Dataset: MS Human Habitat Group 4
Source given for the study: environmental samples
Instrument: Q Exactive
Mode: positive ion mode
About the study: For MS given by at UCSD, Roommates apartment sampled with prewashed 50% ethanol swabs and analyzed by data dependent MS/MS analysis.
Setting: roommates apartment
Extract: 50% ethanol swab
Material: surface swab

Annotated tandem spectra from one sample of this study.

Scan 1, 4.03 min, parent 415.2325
{"peaks": {"79.0547": [7, "C6H7+"], "81.0704": [7, "C6H9+"], "83.0860": [23, "C6H11+"], "97.1015": [84, "C7H13+"], "98.1048": 7, "107.0857": [21, "C8H11+"], "125.0961": [100, "C8H13O+"], "126.0994": 10, "135.0803": [10, "C9H11O+"], "143.1065": [6, "C8H15O2+"], "153.0908": [8, "C9H13O2+"], "171.1013": [17, "C9H15O3+"], "189.1119": [75, "C9H17O4+"], "190.1152": 9, "227.1274": [51, "C12H19O4+"], "228.1308": 8, "397.2212": [10, "C21H33O7+ loss of H2O"], "415.2319": [52, "C21H35O8+ (precursor)"]}}
Assignment: The ion is C21H35O8+.

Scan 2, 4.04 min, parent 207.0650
{"peaks": {"91.0546": [12, "C7H7+"], "93.0703": [9, "C7H9+"], "106.0416": [8, "C7H6O+•"], "119.0493": [21, "C8H7O+ loss of C3H4O3"], "121.0649": [17, "C8H9O+ loss of C3H2O3"], "123.0806": [7, "C8H11O+ loss of C3O3"], "136.0517": [7, "C8H8O2+•"], "147.0439": [24, "C9H7O2+ loss of C2H4O2"], "147.1167": 7, "149.0596": [24, "C9H9O2+ loss of C2H2O2"], "149.0960": 8, "151.0752": [18, "C9H11O2+ loss of C2O2"], "164.0465": [25, "C9H8O3+•"], "177.0544": [12, "C10H9O3+ loss of CH2O"], "179.0701": [34, "C10H11O3+ loss of CO"], "189.1270": 9, "192.0414": [13, "C10H8O4+•"], "207.0650": [100, "C11H11O4+ (precursor)"]}}
Assignment: The ion is C11H11O4+.

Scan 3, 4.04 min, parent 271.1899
{"peaks": {"81.0704": [9, "C6H9+"], "83.0497": [11, "C5H7O+"], "83.0860": [31, "C6H11+"], "87.0445": [7, "C4H7O2+"], "95.0859": [10, "C7H11+"], "97.1015": [7, "C7H13+"], "101.0601": [100, "C5H9O2+"], "102.0633": 6, "109.1014": [12, "C8H13+"], "111.0443": [58, "C6H7O2+"], "125.1325": [6, "C9H17+"], "129.0546": [53, "C6H9O3+"], "147.0650": [40, "C6H11O4+"], "155.0159": 8, "186.2214": 6, "235.1689": [8, "C15H23O2+ loss of 2 H2O"], "253.1794": [23, "C15H25O3+ loss of H2O"], "271.1894": [12, "C15H27O4+ (precursor)"]}}
Assignment: The ion is C15H27O4+.
Possible structures for C15H26O4 [M+H]+ (probability): 6-[(Z)-non-3-enoxy]-6-oxohexanoic acid, CCCCCC=CCCOC(=O)CCCCC(=O)O (0.15); not listed (0.85)

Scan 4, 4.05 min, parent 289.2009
{"peaks": {"81.0703": 3, "83.0496": [7, "C5H7O+"], "83.0860": [18, "C6H11+"], "95.0858": 3, "101.0599": [100, "C5H9O2+"], "102.0632": 7, "109.1013": 3, "111.0442": [36, "C6H7O2+"], "125.1324": [4, "C9H17+"], "129.0545": [36, "C6H9O3+"], "130.0579": 3, "135.1167": 3, "147.0649": [25, "C6H11O4+"], "153.1271": 3, "235.1688": [5, "C15H23O2+ loss of 3 H2O"], "253.1793": [14, "C15H25O3+ loss of 2 H2O"], "254.1825": 3, "271.1897": [6, "C15H27O4+ loss of H2O"]}}
Assignment: Ion C15H29O5+, likely [M+H]+ of C15H28O5; structure open.
Possible structures for C15H28O5 [M+H]+ (probability): 6-(9-hydroxynonoxy)-6-oxohexanoic acid, O=C(O)CCCCC(=O)OCCCCCCCCCO (0.25); not listed (0.75)

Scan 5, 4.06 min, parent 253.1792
{"peaks": {"81.0704": [44, "C6H9+"], "93.0702": [25, "C7H9+"], "95.0859": [54, "C7H11+"], "101.0600": [32, "C5H9O2+"], "107.0858": [28, "C8H11+"], "109.1014": [49, "C8H13+"], "111.0442": [45, "C6H7O2+"], "121.1012": [24, "C9H13+"], "129.0546": [22, "C6H9O3+"], "133.1012": [24, "C10H13+"], "159.1167": [25, "C12H15+ loss of C3H10O3"], "191.1428": [27, "C13H19O+ loss of C2H6O2"], "201.1272": [31, "C14H17O+ loss of CH8O2"], "209.1533": [32, "C13H21O2+ loss of C2H4O"], "219.1376": [100, "C14H19O2+ loss of CH6O"], "235.1687": [21, "C15H23O2+ loss of H2O"], "237.1482": [58, "C14H21O3+ loss of CH4"], "253.1791": [32, "C15H25O3+ (precursor)"]}}
Assignment: The ion is C15H25O3+. Co-elutes with 3, which gives this ion as a fragment: possibly formed in the source.

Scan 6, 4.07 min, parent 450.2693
{"peaks": {"83.0860": [6, "C6H11+"], "97.1015": [25, "C7H13+"], "107.0857": [7, "C8H11+"], "125.0961": [42, "C8H13O+"], "126.0994": 4, "135.0803": [5, "C9H11O+"], "153.0908": [5, "C9H13O2+"], "171.1013": [13, "C9H15O3+"], "189.1118": [45, "C9H17O4+"], "190.1154": 5, "227.1274": [100, "C12H19O4+"], "228.1308": 15, "245.1379": [45, "C12H21O5+"], "246.1413": 7, "397.2216": [22, "C21H33O7+ loss of 2 H2O + NH3"], "398.2246": 7, "415.2320": [62, "C21H35O8+ loss of H2O + NH3"], "416.2353": 19}}
Assignment: Tentative composition C21H40NO9+.

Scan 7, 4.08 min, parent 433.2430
{"peaks": {"83.0860": [11, "C6H11+"], "97.1015": [40, "C7H13+"], "107.0858": [11, "C8H11+"], "125.0961": [64, "C8H13O+"], "126.0994": 6, "135.0804": [6, "C9H11O+"], "153.0909": [6, "C9H13O2+"], "171.1013": [12, "C9H15O3+"], "189.1119": [59, "C9H17O4+"], "190.1152": 7, "227.1274": [100, "C12H19O4+"], "228.1308": 15, "245.1379": [41, "C12H21O5+"], "246.1413": 7, "397.2217": [18, "C21H33O7+ loss of 2 H2O"], "398.2245": 6, "415.2321": [42, "C21H35O8+ loss of H2O"], "416.2355": 13}}
Assignment: Tentative composition C21H37O9+.

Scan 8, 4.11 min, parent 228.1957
{"peaks": {"81.0704": [43, "C6H9+"], "83.0860": [41, "C6H11+"], "93.0703": [13, "C7H9+"], "95.0859": [100, "C7H11+"], "97.1015": [29, "C7H13+"], "109.1014": [73, "C8H13+"], "111.0806": [13, "C7H11O+"], "119.0857": [20, "C9H11+"], "123.1169": [9, "C9H15+"], "133.1011": [21, "C10H13+ loss of C3H13NO2"], "137.0959": 9, "147.1167": [13, "C11H15+ loss of C2H11NO2"], "151.1480": [12, "C11H19+ loss of C2H7NO2"], "175.1480": [70, "C13H19+ loss of 2 H2O + NH3"], "176.1513": 12, "193.1585": [33, "C13H21O+ loss of H2O + NH3"], "211.1685": 11, "228.1957": [15, "C13H26NO2+ (precursor)"]}}
Assignment: The ion is C13H26NO2+. Likely class: Fatty Acyls.

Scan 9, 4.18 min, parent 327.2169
{"peaks": {"81.0704": [69, "C6H9+"], "83.0861": [36, "C6H11+"], "91.0556": 37, "93.0703": [51, "C7H9+"], "95.0859": [100, "C7H11+"], "97.1016": [38, "C7H13+"], "99.0808": [34, "C6H11O+"], "107.0858": [92, "C8H11+"], "109.1014": [55, "C8H13+"], "121.1013": [45, "C9H13+"], "123.0805": [61, "C8H11O+"], "125.0962": [55, "C8H13O+"], "139.1116": [41, "C9H15O+"], "141.0909": [44, "C8H13O2+"], "157.1244": 33, "167.1066": [55, "C10H15O2+"], "291.1948": [44, "C18H27O3+ loss of 2 H2O"], "293.2102": 66}}
Assignment: The ion is C18H31O5+.

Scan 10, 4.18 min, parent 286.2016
{"peaks": {"81.0704": [13, "C6H9+"], "85.0653": [7, "C5H9O+"], "86.0969": [24, "C5H12N+"], "88.0762": [37, "C4H10NO+"], "93.0703": [11, "C7H9+"], "95.0859": [34, "C7H11+"], "99.0443": [7, "C5H7O2+"], "101.0601": [9, "C5H9O2+"], "109.1014": [17, "C8H13+"], "111.0443": [7, "C6H7O2+"], "119.0857": [12, "C9H11+"], "121.1012": [6, "C9H13+"], "123.1168": [8, "C9H15+"], "132.1019": [17, "C6H14NO2+"], "137.0960": [15, "C9H13O+"], "155.1065": [69, "C9H15O2+"], "156.1098": 8, "226.2163": 100}}
Assignment: The ion is C15H28NO4+. Likely class: Carboxylic acids and derivatives.

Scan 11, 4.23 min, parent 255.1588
{"peaks": {"83.0860": 3, "95.0858": [6, "C7H11+"], "109.1014": [17, "C8H13+"], "111.0806": 3, "125.0961": [4, "C8H13O+"], "135.0803": [4, "C9H11O+"], "135.1167": 3, "137.0959": [7, "C9H13O+"], "139.0752": [12, "C8H11O2+"], "149.1323": [11, "C11H17+"], "151.1479": [12, "C11H19+"], "153.0909": 3, "167.1428": [8, "C11H19O+ loss of C3H4O3"], "191.1427": [4, "C13H19O+ loss of CH2O2 + H2O"], "193.1586": 4, "195.1377": [100, "C12H19O2+ loss of C2H4O2"], "196.1410": 16, "255.1584": [11, "C14H23O4+ (precursor)"]}}
Assignment: The ion is C14H23O4+.

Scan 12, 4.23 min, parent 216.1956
{"peaks": {"81.0704": [29, "C6H9+"], "82.0737": 2, "83.0861": [2, "C6H11+"], "85.1016": [36, "C6H13+"], "86.1048": 2, "95.0859": [38, "C7H11+"], "96.0892": 4, "137.1324": 8, "155.1428": [32, "C10H19O+ loss of C2H7NO"], "156.1464": 4, "198.1850": [32, "C12H24NO+ loss of H2O"], "199.1691": [100, "C12H23O2+ loss of NH3"], "200.1725": 16, "216.1955": [71, "C12H26NO2+ (precursor)"]}}
Assignment: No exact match. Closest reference: Myristoyl Ethanolamide, CCCCCCCCCCCCCC(=O)NCCO ([M+H]+ 272.2584), shifted by -56.0626 (-C4H8). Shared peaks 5, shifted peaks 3. Ion C12H26NO2+, neutral C12H25NO2. The formula is firmer than the structure.

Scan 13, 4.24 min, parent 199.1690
{"peaks": {"81.0704": [12, "C6H9+"], "83.0497": [5, "C5H7O+"], "83.0860": [10, "C6H11+"], "85.1017": [7, "C6H13+"], "93.0703": [5, "C7H9+"], "95.0859": [13, "C7H11+"], "97.0652": [4, "C6H9O+"], "97.1015": [7, "C7H13+"], "100.0761": 4, "107.0858": [8, "C8H11+ loss of C4H12O2"], "109.1026": 5, "111.0443": 5, "121.1014": [5, "C9H13+ loss of C3H10O2"], "125.0977": 5, "135.1168": [4, "C10H15+ loss of C2H8O2"], "155.1428": [4, "C10H19O+ loss of C2H4O"], "163.1503": 5, "199.1688": [100, "C12H23O2+ (precursor)"]}}
Assignment: The ion is C12H23O2+. May be an in-source fragment of 12.

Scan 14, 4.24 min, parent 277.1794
{"peaks": {"79.0547": [50, "C6H7+"], "81.0704": [43, "C6H9+"], "91.0547": [63, "C7H7+"], "93.0703": [48, "C7H9+"], "95.0859": [54, "C7H11+"], "105.0701": [63, "C8H9+"], "107.0858": [80, "C8H11+"], "109.1014": [30, "C8H13+"], "117.0700": [41, "C9H9+"], "119.0857": [29, "C9H11+"], "121.1013": [57, "C9H13+"], "133.1010": [34, "C10H13+"], "135.0804": [43, "C9H11O+"], "135.1168": [36, "C10H15+"], "233.1325": 60, "238.1773": 51, "259.1692": [51, "C17H23O2+ loss of H2O"], "277.1834": [100, "C17H25O3+ (precursor)"]}}
Assignment: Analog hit: 8-[3-oxo-2-[(E)-pent-2-enyl]cyclopenten-1-yl]octanoic acid | CCC=CCC1=C(CCCCCCCC(=O)O)CCC1=O | [M+H]+ | delta -16.0313 | -CH4. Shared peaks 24, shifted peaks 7. Formula C17H24O3, [M+H]+. The scaffold is a hypothesis.

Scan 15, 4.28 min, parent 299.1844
{"peaks": {"81.0704": [6, "C6H9+"], "83.0496": [19, "C5H7O+"], "93.0702": [9, "C7H9+"], "95.0858": [9, "C7H11+"], "97.0651": [11, "C6H9O+"], "101.0600": [78, "C5H9O2+"], "102.0916": 8, "107.0857": [10, "C8H11+"], "111.0442": [100, "C6H7O2+"], "112.0475": 8, "129.0545": [46, "C6H9O3+"], "135.1167": [37, "C10H15+"], "147.0649": [16, "C6H11O4+"], "153.1272": [39, "C10H17O+"], "171.1376": [9, "C10H19O2+"], "238.2160": 40, "239.2195": 9, "299.1823": [22, "C16H27O5+ (precursor)"]}}
Assignment: The ion is C16H27O5+.

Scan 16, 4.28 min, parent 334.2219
{"peaks": {"83.0496": [11, "C5H7O+"], "97.0651": [9, "C6H9O+"], "101.0600": [63, "C5H9O2+"], "107.0857": [8, "C8H11+"], "111.0442": [100, "C6H7O2+"], "129.0546": [80, "C6H9O3+"], "135.1167": [39, "C10H15+"], "147.0650": [48, "C6H11O4+"], "153.1272": [68, "C10H17O+"], "154.1305": 9, "171.1377": [69, "C10H19O2+"], "172.1409": 9, "238.2161": [48, "C15H28NO+ loss of CH4O5"], "274.1927": 16, "281.1741": [29, "C16H25O4+ loss of 2 H2O + NH3"], "299.1847": [32, "C16H27O5+ loss of H2O + NH3"], "300.1882": 8, "317.1948": 8}}
Assignment: The ion is C16H32NO6+.

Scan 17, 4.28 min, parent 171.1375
{"peaks": {"79.0547": [4, "C6H7+ loss of C4H12O2"], "81.0704": [7, "C6H9+ loss of C4H10O2"], "83.0860": [8, "C6H11+ loss of C4H8O2"], "89.0714": 6, "93.0703": [10, "C7H9+ loss of C3H10O2"], "95.0859": [10, "C7H11+ loss of C3H8O2"], "97.0651": [12, "C6H9O+ loss of C4H10O"], "97.1015": [2, "C7H13+ loss of C3H6O2"], "101.0600": [7, "C5H9O2+ loss of C5H10"], "107.0858": [13, "C8H11+ loss of C2H8O2"], "109.1014": [8, "C8H13+ loss of C2H6O2"], "111.0806": [4, "C7H11O+ loss of C3H8O"], "111.1170": [4, "C8H15+ loss of C2H4O2"], "129.0909": [2, "C7H13O2+ loss of C3H6"], "135.1167": [22, "C10H15+ loss of 2 H2O"], "136.1203": 3, "153.1272": [10, "C10H17O+ loss of H2O"], "171.1375": [100, "C10H19O2+ (precursor)"]}}
Assignment: The ion is C10H19O2+. Possibly an in-source product of 16.

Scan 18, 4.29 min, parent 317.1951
{"peaks": {"83.0496": [14, "C5H7O+"], "91.0546": [6, "C7H7+"], "93.0702": [6, "C7H9+"], "95.0859": [7, "C7H11+"], "97.0651": [9, "C6H9O+"], "101.0600": [69, "C5H9O2+"], "107.0858": [8, "C8H11+"], "111.0442": [100, "C6H7O2+"], "112.0475": 7, "118.0863": 29, "129.0546": [62, "C6H9O3+"], "135.1167": [35, "C10H15+"], "147.0650": [24, "C6H11O4+"], "153.1272": [54, "C10H17O+"], "154.1305": 7, "171.1377": [32, "C10H19O2+"], "281.1742": [14, "C16H25O4+ loss of 2 H2O"], "299.1848": [5, "C16H27O5+ loss of H2O"]}}
Assignment: Ion C16H29O6+, likely [M+H]+ of C16H28O6; structure open.

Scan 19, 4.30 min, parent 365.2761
{"peaks": {"95.0859": 1, "126.0526": [49, "C4H9NNaO2+"], "127.0560": 2, "183.1742": 1, "240.2318": [27, "C15H30NO+"], "241.2351": 5, "262.2137": [39, "C15H29NNaO+"], "263.2173": 8, "307.2714": [51, "C17H36N2NaO+ loss of C2H2O2"], "308.2746": 12, "321.2870": 1, "365.2769": [100, "C19H38N2NaO3+ (precursor)"]}}
Assignment: [M+Na]+ of C19H38N2O3: Lauramidopropyl betaine, CCCCCCCCCCCC(=O)NCCC[N+](C)(C)CC(=O)[O-], or an isomer much like it. Likely class: Carboxylic acids and derivatives.
Possible structures for C19H38N2O3 [M+Na]+ (probability): Lauramidopropyl betaine, CCCCCCCCCCCC(=O)NCCC[N+](C)(C)CC(=O)[O-] (0.92); not listed (0.08)

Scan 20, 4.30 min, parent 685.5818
{"peaks": {"240.2318": [100, "C15H30NO+"], "241.2351": 18, "343.2949": [12, "C19H39N2O3+"], "344.2982": 3}}
Assignment: The ion is C38H77N4O6+.
Possible structures for C19H38N2O3 [2M+H]+ (probability): Lauramidopropyl betaine, CCCCCCCCCCCC(=O)NCCC[N+](C)(C)CC(=O)[O-] (0.30); not listed (0.70)

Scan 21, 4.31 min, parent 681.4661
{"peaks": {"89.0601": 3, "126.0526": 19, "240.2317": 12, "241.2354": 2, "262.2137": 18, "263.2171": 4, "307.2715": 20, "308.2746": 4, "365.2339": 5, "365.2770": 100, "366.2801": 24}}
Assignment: No annotation.

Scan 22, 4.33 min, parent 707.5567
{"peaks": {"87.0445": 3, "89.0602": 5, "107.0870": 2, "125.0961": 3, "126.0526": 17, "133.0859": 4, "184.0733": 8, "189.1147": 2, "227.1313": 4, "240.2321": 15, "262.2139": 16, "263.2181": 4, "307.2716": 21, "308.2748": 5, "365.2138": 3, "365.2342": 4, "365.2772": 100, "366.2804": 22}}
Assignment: Not annotated.

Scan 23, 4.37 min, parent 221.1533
{"peaks": {"79.0547": [11, "C6H7+"], "81.0704": [27, "C6H9+"], "93.0702": [29, "C7H9+"], "95.0859": [23, "C7H11+"], "105.0702": [21, "C8H9+"], "107.0858": [40, "C8H11+"], "119.0857": [24, "C9H11+"], "121.1012": [17, "C9H13+"], "123.0804": [14, "C8H11O+ loss of C6H10O"], "133.1011": [15, "C10H13+ loss of C4H8O2"], "159.1166": [19, "C12H15+ loss of C2H6O2"], "161.1323": [100, "C12H17+ loss of C2H4O2"], "162.1356": 16, "165.0908": [11, "C10H13O2+ loss of C4H8"], "175.1480": [22, "C13H19+ loss of CH2O2"], "185.1323": [37, "C14H17+ loss of 2 H2O"], "203.1429": [54, "C14H19O+ loss of H2O"], "221.1533": [95, "C14H21O2+ (precursor)"]}}
Assignment: Ion C14H21O2+, likely [M+H]+ of C14H20O2; structure open.

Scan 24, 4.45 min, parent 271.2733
{"peaks": {"81.0704": [5, "C6H9+"], "83.0860": [5, "C6H11+"], "95.0859": [7, "C7H11+"], "97.1015": [4, "C7H13+"], "99.0920": [5, "C5H11N2+"], "100.0761": 3, "101.0600": 11, "109.1014": [5, "C8H13+"], "145.0647": 4, "183.1742": 3, "211.2054": [5, "C14H27O+ loss of C2H8N2"], "212.2034": 3, "240.2318": [100, "C15H30NO+ loss of CH5N"], "241.2352": 21, "254.2110": 8, "254.2474": [13, "C16H32NO+ loss of NH3"], "255.2508": 3, "271.2740": [36, "C16H35N2O+ (precursor)"]}}
Assignment: Ion C16H35N2O+, likely [M+H]+ of C16H34N2O; structure open.
Possible structures for C16H34N2O [M+H]+ (probability): N-[3-(methylamino)propyl]dodecanamide, CCCCCCCCCCCC(=O)NCCCNC (0.25); not listed (0.75)

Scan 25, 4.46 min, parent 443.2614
{"peaks": {"79.0547": [21, "C6H7+"], "81.0704": [42, "C6H9+"], "83.0861": [35, "C6H11+"], "93.0703": [40, "C7H9+"], "95.0859": [31, "C7H11+"], "97.0652": [25, "C6H9O+"], "97.1015": [71, "C7H13+"], "107.0858": [47, "C8H11+"], "109.1014": [24, "C8H13+"], "111.0807": [22, "C7H11O+"], "125.0962": [100, "C8H13O+"], "135.1167": [74, "C10H15+"], "153.1272": [39, "C10H17O+"], "189.1119": [55, "C9H17O4+"], "217.1430": [52, "C11H21O4+"], "227.1310": 43, "255.1629": 31, "425.2605": 23}}
Assignment: The ion is C23H39O8+.

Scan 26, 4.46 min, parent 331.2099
{"peaks": {"81.0704": [12, "C6H9+"], "83.0860": [45, "C6H11+"], "95.0859": [10, "C7H11+"], "97.1015": [45, "C7H13+"], "107.0858": [14, "C8H11+"], "111.0807": [25, "C7H11O+"], "121.1013": [10, "C9H13+"], "125.0961": [70, "C8H13O+"], "139.0752": [13, "C8H11O2+"], "139.1116": [14, "C9H15O+"], "143.0702": [12, "C7H11O3+"], "143.1065": [13, "C8H15O2+"], "153.0908": [9, "C9H13O2+"], "157.0858": [15, "C8H13O3+"], "171.1014": [17, "C9H15O3+"], "175.0963": [65, "C8H15O4+"], "189.1119": [100, "C9H17O4+"], "190.1153": 12}}
Assignment: Ion C17H31O6+, likely [M+H]+ of C17H30O6; structure open.
Possible structures for C17H30O6 [M+H]+ (probability): O=C(O)CCCCCCCOC(=O)CCCCCCCC(=O)O (in silico) (0.10); not listed (0.90)

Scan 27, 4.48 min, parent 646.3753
{"peaks": {"83.0868": 11, "89.0601": [10, "C4H9O2+"], "95.0859": [9, "C7H11+"], "97.1015": [19, "C7H13+"], "107.0869": 15, "125.0961": [34, "C8H13O+"], "170.1172": [11, "C9H16NO2+"], "189.1146": [26, "C12H15NO+•"], "196.1330": [72, "C11H18NO2+"], "213.1116": [9, "C11H17O4+"], "214.1434": [100, "C11H20NO3+"], "215.1498": 14, "227.1271": 38, "245.1377": [14, "C12H21O5+"], "415.2324": [9, "C21H35O8+"], "440.2642": [16, "C23H38NO7+"], "458.2760": [27, "C23H40NO8+"], "628.3696": [18, "C32H54NO11+ loss of H2O"]}}
Assignment: Ion C32H56NO12+, likely [M+H]+ of C32H55NO12; structure open. Likely class: Glycerolipids.

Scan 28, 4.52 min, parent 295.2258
{"peaks": {"81.0704": [73, "C6H9+"], "83.0860": [23, "C6H11+"], "93.0703": [43, "C7H9+"], "95.0859": [79, "C7H11+"], "99.0808": [26, "C6H11O+"], "107.0857": [55, "C8H11+"], "109.0651": [24, "C7H9O+"], "109.1014": [44, "C8H13+"], "119.0857": [26, "C9H11+"], "121.1012": [73, "C9H13+"], "123.0804": [37, "C8H11O+"], "125.0598": [36, "C7H9O2+"], "125.0961": [29, "C8H13O+"], "133.0647": [34, "C9H9O+"], "135.1167": [41, "C10H15+"], "149.1323": [33, "C11H17+"], "177.1636": [100, "C13H21+"], "277.2203": 36}}
Assignment: Ion C18H31O3+, likely [M+H]+ of C18H30O3; structure open.

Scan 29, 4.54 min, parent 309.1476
{"peaks": {"105.0701": [17, "C8H9+"], "107.0494": [50, "C7H7O+"], "131.0492": [15, "C9H7O+"], "133.0647": [55, "C9H9O+"], "137.0596": [67, "C8H9O2+"], "147.0438": [22, "C9H7O2+"], "147.0802": [19, "C10H11O+"], "161.0595": [41, "C10H9O2+"], "162.0673": [70, "C10H10O2+•"], "163.0744": 17, "185.0959": [21, "C13H13O+"], "229.0855": [21, "C14H13O3+ loss of C6H8"], "235.0749": [50, "C16H11O2+ loss of C4H10O"], "249.1268": [15, "C18H17O+ loss of C2H4O2"], "255.1010": [20, "C16H15O3+ loss of C4H6"], "267.1010": [24, "C17H15O3+ loss of C3H6"], "277.1217": [20, "C19H17O2+ loss of CH4O"], "309.1474": [100, "C20H21O3+ (precursor)"]}}
Assignment: The ion is C20H21O3+.
